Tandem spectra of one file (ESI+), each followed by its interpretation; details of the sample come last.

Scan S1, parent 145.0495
71.0135 2
71.0498 25 C4H7O+ (C2H2O3 lost)
81.0341 11 C5H5O+ (CH2O2 + H2O lost)
83.0133 10 C4H3O2+ (C2H6O2 lost)
83.0498 2
84.0449 2
85.0290 10 C4H5O2+ (C2H4O2 lost)
85.0483 3
86.0606 4
87.0082 2
97.0289 3
99.0445 100 C5H7O2+ (CH2O2 lost)
101.0237 4
109.0288 2
127.0392 25 C6H7O3+ (H2O lost)
145.0497 23 C6H9O4+ (precursor)
ID: Ion formula C6H9O4+; adduct and structure open. RT = 99 s

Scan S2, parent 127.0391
71.0498 4 C4H7O+ (C2O2 lost)
81.0341 48 C5H5O+ (CH2O2 lost)
81.0704 1
83.0497 1
85.0289 2
85.0515 2
99.0445 5 C5H7O2+ (CO lost)
109.0287 100 C6H5O2+ (H2O lost)
127.0392 74 C6H7O3+ (precursor)
ID: Ion formula C6H7O3+; adduct and structure open. RT = 219 s

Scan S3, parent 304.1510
70.0660 9 C4H8N+
72.0813 12 C4H10N+
84.0449 13 C4H6NO+
84.0814 79 C5H10N+
86.0970 25 C5H12N+
102.0557 8 C4H8NO2+
110.0718 18 C5H8N3+
111.0756 7
126.0916 100 C7H12NO+
130.0505 8 C5H8NO3+
141.0664 8 C6H9N2O2+
143.1185 10 C7H15N2O+
159.0770 9 C6H11N2O3+
187.0720 8 C7H11N2O4+
187.1089 9 C8H15N2O3+
189.1236 88 C8H17N2O3+
258.1451 13 C11H20N3O4+ (CH2O2 lost)
304.1488 38 C12H22N3O6+ (precursor)
ID: Likely formula C12H21N3O6 ([M+H]+, ion C12H22N3O6+). RT = 144 s

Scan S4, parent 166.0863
70.0658 1
74.0244 46 C2H4NO2+ (C7H8 lost)
74.0607 2
75.0270 10
93.0704 2
96.0451 1
102.0554 9 C4H8NO2+ (C5H4 lost)
103.0546 6 C8H7+ (CH5NO2 lost)
107.0494 2
120.0811 100 C8H10N+ (CH2O2 lost)
124.0508 9
131.0495 2
138.0915 1
142.0612 5
148.0759 2
149.0269 7
149.0461 6
166.0862 17 C9H12NO2+ (precursor)
ID: Ion formula C9H12NO2+; adduct and structure open. Likely class: Carboxylic acids and derivatives. Possibly formed in the source. RT = 101 s

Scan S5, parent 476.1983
70.0657 13 C4H8N+
72.0815 100 C4H10N+
98.0968 11 C6H12N+
127.0508 10 C5H7N2O2+
129.1024 64 C6H13N2O+
141.0658 24 C6H9N2O2+
157.0975 20 C7H13N2O2+
171.1131 10 C8H15N2O2+
173.0559 9 C6H9N2O4+
187.0717 26 C7H11N2O4+
226.1189 16 C10H16N3O3+
233.1137 12 C9H17N2O5+
244.0928 25 C9H14N3O5+
272.1241 13 C11H18N3O5+
297.1558 45
315.1670 49 C13H23N4O5+
343.1612 20
476.2000 13 C18H30N5O10+ (precursor)
ID: Likely formula C18H29N5O10 ([M+H]+, ion C18H30N5O10+). RT = 161 s

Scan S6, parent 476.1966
70.0658 24 C4H8N+
72.0815 100 C4H10N+
98.0970 10 C6H12N+
116.0712 10 C5H10NO2+
127.0507 9 C5H7N2O2+
129.1025 71 C6H13N2O+
141.0663 22 C6H9N2O2+
157.0974 24 C7H13N2O2+
159.0766 15 C6H11N2O3+
171.1132 12 C8H15N2O2+
187.0714 33 C7H11N2O4+
226.1188 21 C10H16N3O3+
233.1124 10
244.0928 36 C9H14N3O5+
297.1564 46 C13H21N4O4+
315.1658 57
343.1623 16 C14H23N4O6+
476.2001 16 C18H30N5O10+ (precursor)
ID: Likely formula C18H29N5O10 ([M+H]+, ion C18H30N5O10+). RT = 169 s

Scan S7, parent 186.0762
70.0659 15 C4H8N+
80.0501 14 C5H6N+
82.0657 15 C5H8N+
84.0450 42 C4H6NO+
85.0290 65 C4H5O2+
96.0450 22 C5H6NO+ (C3H6O3 lost)
97.0289 15 C5H5O2+ (C3H7NO2 lost)
98.0606 39 C5H8NO+ (C3H4O3 lost)
102.0918 17 C5H12NO+ (C3O3 lost)
114.0553 100 C5H8NO2+ (C3H4O2 lost)
115.0870 18
122.0580 55
126.0552 99 C6H8NO2+ (C2H4O2 lost)
138.0551 72 C7H8NO2+ (CH4O2 lost)
140.0707 53 C7H10NO2+ (CH2O2 lost)
144.0656 43 C6H10NO3+ (C2H2O lost)
168.0654 21 C8H10NO3+ (H2O lost)
186.0763 75 C8H12NO4+ (precursor)
ID: Ion formula C8H12NO4+; adduct and structure open. RT = 178 s

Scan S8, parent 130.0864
70.0658 3
71.0498 6 C4H7O+ (C2H5NO lost)
84.0450 100 C4H6NO+ (C2H6O lost)
84.0813 11 C5H10N+ (CH2O2 lost)
88.0762 44 C4H10NO+ (C2H2O lost)
112.0760 2
113.0296 4
130.0863 7 C6H12NO2+ (precursor)
ID: Ion formula C6H12NO2+; adduct and structure open. RT = 222 s

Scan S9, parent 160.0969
70.0658 19 C4H8N+ (C3H6O3 lost)
71.0498 2
73.0290 2
86.0242 3
86.0606 2
88.0762 84 C4H10NO+ (C3H4O2 lost)
96.0448 1
101.0601 2
114.0553 28 C5H8NO2+ (C2H6O lost)
114.0916 4 C6H12NO+ (CH2O2 lost)
124.0759 1
142.0863 45 C7H12NO2+ (H2O lost)
160.0968 100 C7H14NO3+ (precursor)
ID: Likely formula C7H13NO3 ([M+H]+, ion C7H14NO3+). RT = 124 s

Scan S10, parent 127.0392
71.0498 4
81.0341 49 C5H5O+ (CH2O2 lost)
81.0704 1
83.0498 1
85.0290 1
85.0516 2
99.0445 5 C5H7O2+ (CO lost)
109.0288 100 C6H5O2+ (H2O lost)
127.0393 66 C6H7O3+ (precursor)
ID: Ion formula C6H7O3+; adduct and structure open. RT = 146 s

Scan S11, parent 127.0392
71.0498 5 C4H7O+ (C2O2 lost)
81.0341 51 C5H5O+ (CH2O2 lost)
81.0704 1
83.0498 1
85.0289 1
85.0515 2
99.0445 9 C5H7O2+ (CO lost)
109.0287 100 C6H5O2+ (H2O lost)
127.0392 80 C6H7O3+ (precursor)
ID: Ion formula C6H7O3+; adduct and structure open. RT = 171 s

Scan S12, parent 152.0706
70.0659 5 C4H8N+ (C4H2O2 lost)
80.0500 4 C5H6N+ (C3H4O2 lost)
81.0341 2
84.0450 4
94.0657 2
95.0495 2
97.0653 20 C6H9O+ (C2HNO lost)
108.0448 3
108.0563 2
108.0812 7 C7H10N+ (CO2 lost)
110.0604 3
110.0968 5
112.0397 5 C5H6NO2+ (C3H4 lost)
112.0761 6
126.0552 100 C6H8NO2+ (C2H2 lost)
136.0391 2
136.0758 30
137.0598 3
ID: Ion formula C8H10NO2+; adduct and structure open. RT = 126 s

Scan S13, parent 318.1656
70.0658 3
72.0815 26 C4H10N+
84.0450 7 C4H6NO+
84.0814 10 C5H10N+
86.0971 100 C5H12N+
102.0553 6 C4H8NO2+
129.1026 3
130.0502 5 C5H8NO3+
130.0863 4
147.1130 3
148.0606 4 C5H10NO4+
157.1338 26 C8H17N2O+
158.0920 7 C6H12N3O2+
185.1293 8 C9H17N2O2+
185.1648 26 C10H21N2O+
205.0817 5 C7H13N2O5+
213.1596 8 C11H21N2O2+
246.1812 3
ID: Likely formula C13H23N3O6 ([M+H]+, ion C13H24N3O6+). Likely class: Polypeptides. RT = 196 s

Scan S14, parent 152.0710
79.0549 9 C6H7+ (C2H3NO2 lost)
81.0341 10 C5H5O+ (C3H5NO lost)
82.0658 9 C5H8N+ (C3H2O2 lost)
92.9004 19
93.0703 6 C7H9+ (CHNO2 lost)
95.0497 9 C6H7O+ (C2H3NO lost)
96.0450 9 C5H6NO+ (C3H4O lost)
96.0814 12 C6H10N+ (C2O2 lost)
106.0655 14 C7H8N+ (CH2O2 lost)
107.0495 34 C7H7O+ (CH3NO lost)
109.1015 6
110.0604 36 C6H8NO+ (C2H2O lost)
124.0397 10 C6H6NO2+ (C2H4 lost)
124.0760 71 C7H10NO+ (CO lost)
134.0601 36 C8H8NO+ (H2O lost)
135.0442 39 C8H7O2+ (NH3 lost)
135.0806 7
152.0707 100 C8H10NO2+ (precursor)
ID: Ion formula C8H10NO2+; adduct and structure open. RT = 180 s

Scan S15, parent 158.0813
70.0658 5 C4H8N+ (C3H4O3 lost)
74.0243 14 C2H4NO2+ (C5H8O lost)
84.0450 2
86.0606 6 C4H8NO+ (C3H4O2 lost)
86.0969 1
88.0763 27 C4H10NO+ (C3H2O2 lost)
90.0190 1
98.0605 5 C5H8NO+ (C2H4O2 lost)
99.0444 3
100.0762 3
112.0760 6 C6H10NO+ (CH2O2 lost)
112.1125 2
115.0867 2
116.0709 100 C5H10NO2+ (C2H2O lost)
130.0864 2
140.0706 4 C7H10NO2+ (H2O lost)
140.1434 2
158.0814 11 C7H12NO3+ (precursor)
ID: Ion formula C7H12NO3+; adduct and structure open. RT = 204 s

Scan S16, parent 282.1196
70.0658 3
72.0815 1
84.0448 1
84.0814 4
110.0715 3
130.0654 2
150.0777 100 C6H8N5+
151.0822 32
152.0770 4
152.0843 14
240.1776 2
ID: Ion formula C11H16N5O4+; adduct and structure open. Likely class: Purine nucleosides. RT = 102 s

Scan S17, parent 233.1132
70.0294 11 C3H4NO+
72.0815 47 C4H10N+
74.0244 10 C2H4NO2+
74.0607 91 C3H8NO+
84.0450 7 C4H6NO+
86.0606 44 C4H8NO+
90.0555 9 C3H8NO2+
102.0554 41 C4H8NO2+
114.0553 30 C5H8NO2+
116.0710 15 C5H10NO2+
118.0866 18 C5H12NO2+
120.0658 100 C4H10NO3+
130.0500 39 C5H8NO3+
144.0656 12 C6H10NO3+ (C3H7NO2 lost)
173.0922 50 C7H13N2O3+ (C2H4O2 lost)
187.1079 32 C8H15N2O3+ (CH2O2 lost)
215.1027 56 C9H15N2O4+ (H2O lost)
233.1118 8 C9H17N2O5+ (precursor)
ID: Likely formula C9H16N2O5 ([M+H]+, ion C9H17N2O5+). Likely class: Carboxylic acids and derivatives. RT = 169 s

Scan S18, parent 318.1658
70.0660 15 C4H8N+
72.0815 56 C4H10N+
84.0450 34 C4H6NO+
84.0814 33 C5H10N+
86.0970 54 C5H12N+
90.0559 10 C3H8NO2+
102.0554 23 C4H8NO2+
112.0515 12 C4H6N3O+
112.0872 19 C5H10N3+
126.0914 24 C7H12NO+
129.1031 11 C6H13N2O+
130.0500 23 C5H8NO3+
147.0771 10 C5H11N2O3+
157.1343 10 C8H17N2O+
158.0926 100 C6H12N3O2+
201.0877 21 C8H13N2O4+
201.1230 24 C9H17N2O3+
229.1181 25 C10H17N2O4+ (C3H7NO2 lost)
ID: Likely formula C13H23N3O6 ([M+H]+, ion C13H24N3O6+). RT = 148 s

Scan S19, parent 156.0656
93.0704 3
96.0448 1
110.0604 3
110.0969 1
111.0444 2
114.0553 100 C5H8NO2+ (C2H2O lost)
121.0650 1
128.0708 1
138.0550 11 C7H8NO2+ (H2O lost)
138.0913 4
156.0656 17 C7H10NO3+ (precursor)
ID: Ion formula C7H10NO3+; adduct and structure open. RT = 174 s

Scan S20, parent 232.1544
79.0549 20 C6H7+
81.0342 8 C5H5O+
81.0705 5 C6H9+
91.0548 4
95.0497 12 C6H7O+
102.0919 15
109.0652 17 C7H9O+
113.0601 4
119.0494 2
137.0599 100 C8H9O2+ (C3H13NO2 lost)
155.0704 47 C8H11O3+ (C3H11NO lost)
232.1545 65 C11H22NO4+ (precursor)
ID: Ion formula C11H22NO4+; adduct and structure open. RT = 104 s

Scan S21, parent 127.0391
71.0499 5 C4H7O+ (C2O2 lost)
81.0341 53 C5H5O+ (CH2O2 lost)
81.0704 1
83.0133 1
83.0498 2
85.0289 1
85.0516 3
99.0446 6 C5H7O2+ (CO lost)
109.0288 100 C6H5O2+ (H2O lost)
127.0396 59 C6H7O3+ (precursor)
ID: Ion formula C6H7O3+; adduct and structure open. RT = 97 s

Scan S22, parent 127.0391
71.0499 4 C4H7O+ (C2O2 lost)
81.0341 49 C5H5O+ (CH2O2 lost)
81.0705 1
83.0133 1
83.0498 2
85.0290 1
85.0516 2
99.0446 5 C5H7O2+ (CO lost)
109.0288 100 C6H5O2+ (H2O lost)
127.0394 61 C6H7O3+ (precursor)
ID: Ion formula C6H7O3+; adduct and structure open. RT = 122 s

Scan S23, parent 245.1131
70.0658 12 C4H8N+
73.0291 3
84.0450 4 C4H6NO+
84.0814 4 C5H10N+
86.0606 3
90.0555 10 C3H8NO2+
96.0449 10 C5H6NO+
110.0604 6 C6H8NO+
113.0713 5 C5H9N2O+
114.0552 100 C5H8NO2+
120.0810 6 C8H10N+
128.1071 4
134.0448 2
156.0655 11 C7H10NO3+ (C3H7NO2 lost)
168.0656 3
173.0921 4 C7H13N2O3+ (C3H4O2 lost)
185.0921 10 C8H13N2O3+ (C2H4O2 lost)
227.1026 4 C10H15N2O4+ (H2O lost)
ID: Ion formula C10H17N2O5+; adduct and structure open. Likely class: Carboxylic acids and derivatives. RT = 144 s

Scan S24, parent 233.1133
70.0295 27 C3H4NO+
72.0815 100 C4H10N+
74.0243 26 C2H4NO2+
74.0607 35 C3H8NO+
86.0970 9 C5H12N+
93.0579 5
118.0866 32 C5H12NO2+
120.0658 10 C4H10NO3+
132.1020 7 C6H14NO2+
141.1023 14 C7H13N2O+ (C2H4O4 lost)
170.0812 6 C8H12NO3+ (CH5NO2 lost)
173.0920 5 C7H13N2O3+ (C2H4O2 lost)
187.1079 75 C8H15N2O3+ (CH2O2 lost)
187.1432 7
197.9551 26
214.9816 18
215.1027 9 C9H15N2O4+ (H2O lost)
233.1128 18 C9H17N2O5+ (precursor)
ID: Likely formula C9H16N2O5 ([M+H]+, ion C9H17N2O5+). RT = 193 s.
Possible structures for C9H16N2O5 [M+H]+ (probability): CC(C)C(NC(=O)CC(N)C(=O)O)C(=O)O: 46% | Aspartyl-Valine, CC(C)C(NC(=O)C(N)CC(=O)O)C(=O)O: 17% | something else: 37%

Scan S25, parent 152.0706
70.0659 24 C4H8N+ (C4H2O2 lost)
80.0503 6 C5H6N+ (C3H4O2 lost)
81.0340 5 C5H5O+ (C3H5NO lost)
84.0451 11 C4H6NO+ (C4H4O lost)
84.0815 6
94.0657 7 C6H8N+ (C2H2O2 lost)
97.0653 100 C6H9O+ (C2HNO lost)
108.0452 6 C6H6NO+ (C2H4O lost)
108.0813 21 C7H10N+ (CO2 lost)
110.0969 7
112.0397 6 C5H6NO2+ (C3H4 lost)
112.0762 17
126.0553 55 C6H8NO2+ (C2H2 lost)
126.0918 6
136.0390 7 C7H6NO2+ (CH4 lost)
136.0759 90
136.1117 5
137.0600 7
ID: Ion formula C8H10NO2+; adduct and structure open. RT = 122 s

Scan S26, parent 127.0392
71.0498 4
81.0341 49 C5H5O+ (CH2O2 lost)
81.0703 1
83.0497 1
85.0289 2
85.0516 2
96.0086 1
99.0445 6 C5H7O2+ (CO lost)
109.0287 100 C6H5O2+ (H2O lost)
127.0392 74 C6H7O3+ (precursor)
ID: Ion formula C6H7O3+; adduct and structure open. RT = 195 s

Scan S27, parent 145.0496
71.0135 2
71.0499 27 C4H7O+ (C2H2O3 lost)
81.0342 11 C5H5O+ (CH2O2 + H2O lost)
83.0134 8 C4H3O2+ (C2H6O2 lost)
83.0498 2
84.0451 2
85.0290 12 C4H5O2+ (C2H4O2 lost)
85.0483 3
86.0607 2
87.0082 2
97.0289 2
99.0446 100 C5H7O2+ (CH2O2 lost)
101.0237 2
102.0555 1
103.0587 2
109.0288 1
127.0392 25 C6H7O3+ (H2O lost)
145.0497 23 C6H9O4+ (precursor)
ID: Ion formula C6H9O4+; adduct and structure open. RT = 189 s

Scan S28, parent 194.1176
79.0547 1
95.0495 1
107.0495 13 C7H7O+ (C4H9NO lost)
120.0811 2
124.0509 3
135.0441 93 C8H7O2+ (C3H9N lost)
138.0550 1
144.0292 2
148.0759 3
148.1121 1
152.0708 2
166.0861 2
167.0563 2
176.0703 2
194.1179 100 C11H16NO2+ (precursor)
ID: Ion formula C11H16NO2+; adduct and structure open. RT = 222 s

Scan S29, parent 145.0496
71.0134 2
71.0499 24 C4H7O+ (C2H2O3 lost)
74.0607 7
81.0341 10 C5H5O+ (CH2O2 + H2O lost)
83.0134 7 C4H3O2+ (C2H6O2 lost)
83.0498 2
85.0290 9 C4H5O2+ (C2H4O2 lost)
85.0483 3
86.0606 7
97.0289 2
98.0605 3
99.0445 100 C5H7O2+ (CH2O2 lost)
101.0237 3
102.0554 3
103.0587 5
109.0287 2
127.0391 24 C6H7O3+ (H2O lost)
145.0497 23 C6H9O4+ (precursor)
ID: Ion formula C6H9O4+; adduct and structure open. RT = 213 s

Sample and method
Organism or sample type: Streptomyces pratensis
MS platform: Q Exactive
Medium: SY
Genotype: wild type
Extract: PBS
Project: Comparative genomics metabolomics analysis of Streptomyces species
